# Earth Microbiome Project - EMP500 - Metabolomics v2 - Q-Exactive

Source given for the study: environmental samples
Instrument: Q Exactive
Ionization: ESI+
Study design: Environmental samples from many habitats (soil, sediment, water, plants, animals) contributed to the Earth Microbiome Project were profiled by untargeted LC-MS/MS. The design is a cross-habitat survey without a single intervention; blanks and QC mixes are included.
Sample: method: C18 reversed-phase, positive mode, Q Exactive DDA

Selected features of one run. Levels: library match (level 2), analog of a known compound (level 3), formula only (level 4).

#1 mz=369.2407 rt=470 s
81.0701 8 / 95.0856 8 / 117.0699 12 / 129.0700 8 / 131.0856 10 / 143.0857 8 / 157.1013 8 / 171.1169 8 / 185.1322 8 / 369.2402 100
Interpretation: Best formula C22H34O3 as [M+Na]+; not identified further.
Peak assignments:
  m/z 81.0701 C6H9+
  m/z 95.0856 C7H11+
  m/z 117.0699 C9H9+
  m/z 129.0700 C10H9+
  m/z 131.0856 C10H11+
  m/z 143.0857 C11H11+
  m/z 157.1013 C12H13+
  m/z 171.1169 C13H15+
  m/z 185.1322 C14H17+
  m/z 369.2402 C22H34NaO3+ precursor

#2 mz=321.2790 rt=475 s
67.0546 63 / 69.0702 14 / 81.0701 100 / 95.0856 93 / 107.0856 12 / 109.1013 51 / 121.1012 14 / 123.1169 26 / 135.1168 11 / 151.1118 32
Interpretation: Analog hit: FA 18:3 methyl ester | [M+H]+ | delta +28.0313 | +C2H4. Ion C21H37O2+, neutral C21H36O2. Most simply C2H4 more (chain two carbons longer, or two methyls), position undetermined.
Peak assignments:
  m/z 67.0546 C5H7+
  m/z 69.0702 C5H9+
  m/z 81.0701 C6H9+
  m/z 95.0856 C7H11+
  m/z 107.0856 C8H11+
  m/z 109.1013 C8H13+
  m/z 121.1012 C9H13+
  m/z 123.1169 C9H15+
  m/z 135.1168 C10H15+
  m/z 151.1118 C10H15O+

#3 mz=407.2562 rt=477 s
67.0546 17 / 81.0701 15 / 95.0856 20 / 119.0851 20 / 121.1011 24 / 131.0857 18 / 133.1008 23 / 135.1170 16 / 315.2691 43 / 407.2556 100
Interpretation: The ion is C25H36NaO3+. Another ion of the same compound would help confirm this. (p = 0.97).
Peak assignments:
  m/z 67.0546 C5H7+
  m/z 81.0701 C6H9+
  m/z 95.0856 C7H11+
  m/z 119.0851 C9H11+
  m/z 121.1011 C9H13+
  m/z 131.0857 C10H11+
  m/z 133.1008 C10H13+
  m/z 135.1170 C10H15+
  m/z 315.2691 C22H35O+ (loss of C3HNaO2)
  m/z 407.2556 C25H36NaO3+ precursor

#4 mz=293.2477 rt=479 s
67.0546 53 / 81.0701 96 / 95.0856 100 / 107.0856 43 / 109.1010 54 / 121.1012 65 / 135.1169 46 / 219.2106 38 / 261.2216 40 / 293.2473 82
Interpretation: C19H32O2, seen as [M+H]+: FA 18:3 methyl ester. The chain is known only by its carbons and double bonds.
Peak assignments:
  m/z 67.0546 C5H7+
  m/z 81.0701 C6H9+
  m/z 95.0856 C7H11+
  m/z 107.0856 C8H11+
  m/z 109.1010 C8H13+
  m/z 121.1012 C9H13+
  m/z 135.1169 C10H15+
  m/z 261.2216 C18H29O+ (loss of CH4O)
  m/z 293.2473 C19H33O2+ precursor

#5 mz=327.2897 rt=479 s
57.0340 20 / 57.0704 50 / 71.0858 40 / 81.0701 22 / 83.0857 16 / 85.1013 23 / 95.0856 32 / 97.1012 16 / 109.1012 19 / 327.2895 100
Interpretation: The ion is C20H39O3+. Likely class: Glycerolipids. (p = 1.00).
Peak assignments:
  m/z 57.0340 C3H5O+
  m/z 57.0704 C4H9+
  m/z 71.0858 C5H11+
  m/z 81.0701 C6H9+
  m/z 83.0857 C6H11+
  m/z 85.1013 C6H13+
  m/z 95.0856 C7H11+
  m/z 97.1012 C7H13+
  m/z 109.1012 C8H13+
  m/z 327.2895 C20H39O3+ precursor

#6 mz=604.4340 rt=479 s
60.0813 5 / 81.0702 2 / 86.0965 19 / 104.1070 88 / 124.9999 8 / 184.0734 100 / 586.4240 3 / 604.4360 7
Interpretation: Fragments are those of a lysophosphatidylcholine. Mass fits LPC 24:2, C32H62NO7P, as [M+H]+.
Peak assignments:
  m/z 60.0813 C3H10N+
  m/z 86.0965 C5H12N+
  m/z 104.1070 C5H14NO+
  m/z 124.9999 C2H6O4P+
  m/z 184.0734 C5H15NO4P+
  m/z 604.4360 C32H63NO7P+ precursor

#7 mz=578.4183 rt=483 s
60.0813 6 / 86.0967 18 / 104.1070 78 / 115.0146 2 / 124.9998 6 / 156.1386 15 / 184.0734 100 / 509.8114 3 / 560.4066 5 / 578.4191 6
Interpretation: Level 3: LPC 22:1 | C30H60NO7P | [M+H]+. The chain is known only by its carbons and double bonds.
Peak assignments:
  m/z 60.0813 C3H10N+
  m/z 86.0967 C5H12N+
  m/z 104.1070 C5H14NO+
  m/z 124.9998 C2H6O4P+
  m/z 156.1386 C9H18NO+
  m/z 184.0734 C5H15NO4P+
  m/z 560.4066 C30H59NO6P+ (loss of H2O)
  m/z 578.4191 C30H61NO7P+ precursor

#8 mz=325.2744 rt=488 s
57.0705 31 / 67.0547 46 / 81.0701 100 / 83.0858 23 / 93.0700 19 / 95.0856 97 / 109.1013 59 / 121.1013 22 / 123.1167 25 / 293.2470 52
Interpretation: The ion is C20H37O3+. (p = 0.99).
Peak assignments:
  m/z 57.0705 C4H9+
  m/z 67.0547 C5H7+
  m/z 81.0701 C6H9+
  m/z 83.0858 C6H11+
  m/z 93.0700 C7H9+
  m/z 95.0856 C7H11+
  m/z 109.1013 C8H13+
  m/z 121.1013 C9H13+
  m/z 123.1167 C9H15+
  m/z 293.2470 C19H33O2+ (loss of CH4O)
